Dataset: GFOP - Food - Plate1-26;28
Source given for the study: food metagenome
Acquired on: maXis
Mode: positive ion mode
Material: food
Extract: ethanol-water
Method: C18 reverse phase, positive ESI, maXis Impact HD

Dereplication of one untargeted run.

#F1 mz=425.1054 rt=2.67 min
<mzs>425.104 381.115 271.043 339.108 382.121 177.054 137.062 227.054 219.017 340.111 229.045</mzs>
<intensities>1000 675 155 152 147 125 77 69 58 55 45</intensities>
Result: C17H22NaO11+; most likely C17H22O11 as [M+Na]+. No structure assigned. Confidence 0.95.
Peaks:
177.054: C10H9O3+
271.043: C9H12NaO8+ (C8H10O3 lost)
339.108: C16H19O8+ (CH3NaO3 lost)
381.115: C16H22NaO9+ (CO2 lost)
425.104: C17H22NaO11+ (precursor)
Chance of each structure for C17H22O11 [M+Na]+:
O=C(O)CC(=O)OCC1OC(Oc2ccc(CCO)cc2O)C(O)C(O)C1O (in silico) 0.11
O=C(O)CC(=O)OCC1OC(Oc2cc(CCO)ccc2O)C(O)C(O)C1O (in silico) 0.03
not listed 0.86

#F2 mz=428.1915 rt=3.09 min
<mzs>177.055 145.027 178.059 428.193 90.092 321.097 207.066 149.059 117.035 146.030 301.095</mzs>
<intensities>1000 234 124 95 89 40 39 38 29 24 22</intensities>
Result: Ion formula C20H30NO9+; adduct and structure open. Confidence 0.94.
Peaks:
90.092: C4H12NO+
177.055: C10H9O3+
428.193: C20H30NO9+ (precursor)

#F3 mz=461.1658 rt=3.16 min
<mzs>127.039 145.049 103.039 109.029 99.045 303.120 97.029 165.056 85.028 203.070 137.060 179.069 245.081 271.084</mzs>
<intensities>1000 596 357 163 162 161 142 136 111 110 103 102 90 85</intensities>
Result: C20H29O12+; most likely C20H28O12 as [M+H]+. No structure assigned. Confidence 0.99.
Peaks:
85.028: C4H5O2+
97.029: C5H5O2+
99.045: C5H7O2+
103.039: C4H7O3+
109.029: C6H5O2+
127.039: C6H7O3+
137.060: C8H9O2+
145.049: C6H9O4+
165.056: C9H9O3+
203.070: C12H11O3+
245.081: C14H13O4+
Chance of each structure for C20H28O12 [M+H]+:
CC(O)(CC(=O)O)CC(=O)OCC1OC(OCCc2ccc(O)c(O)c2)C(O)C(O)C1O (in silico) 0.14
COc1ccc(OC2OC(COC(=O)CC(C)(O)CC(=O)O)C(O)C(O)C2O)cc1OC 0.05
not listed 0.81

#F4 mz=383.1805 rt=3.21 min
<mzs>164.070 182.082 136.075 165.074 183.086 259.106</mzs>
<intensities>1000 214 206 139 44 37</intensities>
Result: Not annotated.

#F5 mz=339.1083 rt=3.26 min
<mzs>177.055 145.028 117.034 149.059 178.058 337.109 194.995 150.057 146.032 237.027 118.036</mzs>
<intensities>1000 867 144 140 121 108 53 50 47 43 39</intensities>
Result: Ion formula C16H19O8+; adduct and structure open. Likely class: Cinnamic acids and derivatives. Confidence 0.99.
Peaks:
117.034: C8H5O+
145.028: C9H5O2+ (C7H14O6 lost)
177.055: C10H9O3+ (C6H10O5 lost)
